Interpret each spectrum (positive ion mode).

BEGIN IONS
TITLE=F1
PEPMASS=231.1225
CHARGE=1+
69.0338 22 C4H5O+ (C7H14O4 lost)
81.0701 34 C6H9+ (C5H10O5 lost)
95.0491 26 C6H7O+ (C5H12O4 lost)
97.1013 38 C7H13+ (C4H6O5 lost)
99.0441 44 C5H7O2+ (C6H12O3 lost)
107.0855 51 C8H11+ (C3H8O5 lost)
109.0649 49 C7H9O+ (C4H10O4 lost)
111.0806 40 C7H11O+ (C4H8O4 lost)
125.0962 100
127.0752 29 C7H11O2+ (C4H8O3 lost)
135.0805 65 C9H11O+ (C2H8O4 lost)
149.0961 36 C10H13O+ (CH6O4 lost)
151.0755 27 C9H11O2+ (C2H8O3 lost)
151.1119 25 C10H15O+ (CH4O4 lost)
153.0911 51 C9H13O2+ (C2H6O3 lost)
167.1070 23 C10H15O2+ (CH2O2 + H2O lost)
169.0861 35 C9H13O3+ (C2H6O2 lost)
171.1017 35 C9H15O3+ (C2H4O2 lost)
177.0911 23 C11H13O2+ (3 H2O lost)
179.1067 45
195.1016 96 C11H15O3+ (2 H2O lost)
197.0809 37 C10H13O4+ (CH6O lost)
END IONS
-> Ion C11H19O5+, likely [M+H]+ of C11H18O5; structure open. Retention time: 1.3 min.

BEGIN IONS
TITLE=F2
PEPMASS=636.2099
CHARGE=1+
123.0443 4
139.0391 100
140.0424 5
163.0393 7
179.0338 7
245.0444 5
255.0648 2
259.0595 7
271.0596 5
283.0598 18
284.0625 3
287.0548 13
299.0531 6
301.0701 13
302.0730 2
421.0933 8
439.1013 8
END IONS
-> Unknown. Retention time: 1.2 min.

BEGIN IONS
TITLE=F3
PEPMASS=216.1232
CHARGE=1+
71.0494 6 C4H7O+ (C6H11NO3 lost)
83.0493 6 C5H7O+ (C5H11NO3 lost)
93.0699 13 C7H9+ (C3H9NO4 lost)
95.0492 21 C6H7O+ (C4H11NO3 lost)
97.0648 8 C6H9O+ (C4H9NO3 lost)
99.0441 70 C5H7O2+ (C5H11NO2 lost)
101.0598 9 C5H9O2+ (C5H9NO2 lost)
107.0856 13 C8H11+ (C2H7NO4 lost)
109.0649 13 C7H9O+ (C3H9NO3 lost)
111.0805 15 C7H11O+ (C3H7NO3 lost)
121.0649 8 C8H9O+ (C2H9NO3 lost)
125.0962 9
135.0805 19 C9H11O+ (CH7NO3 lost)
137.0961 7 C9H13O+ (CH5NO3 lost)
139.0755 29 C8H11O2+ (C2H7NO2 lost)
151.0755 7 C9H11O2+ (CH7NO2 lost)
153.0912 32 C9H13O2+ (CH5NO2 lost)
163.0756 18 C10H11O2+ (2 H2O + NH3 lost)
169.0863 5 C9H13O3+ (CH5NO lost)
181.0861 100 C10H13O3+ (H2O + NH3 lost)
182.0895 11
199.0966 13 C10H15O4+ (NH3 lost)
END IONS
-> Ion C10H18NO4+, likely [M+NH4]+ of C10H14O4; structure open. Retention time: 1.3 min.
Chance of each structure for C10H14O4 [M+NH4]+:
1-(2-methyl-5-oxooxolan-2-yl)pentane-1,4-dione, CC(=O)CCC(=O)C1(C)CCC(=O)O1, p=0.23
CC1C2OC3(C)CC(=O)C1CC3(O)O2, p=0.03
none of these, p=0.74

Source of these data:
Source: Homo sapiens
Mass spectrometer: Q Exactive
Time: day 5
Material: oral cavity swab
Method: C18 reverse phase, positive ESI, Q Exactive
Extract: ethanol-water (9:1)
Tags: SEED, untargeted metabolomics, fecal
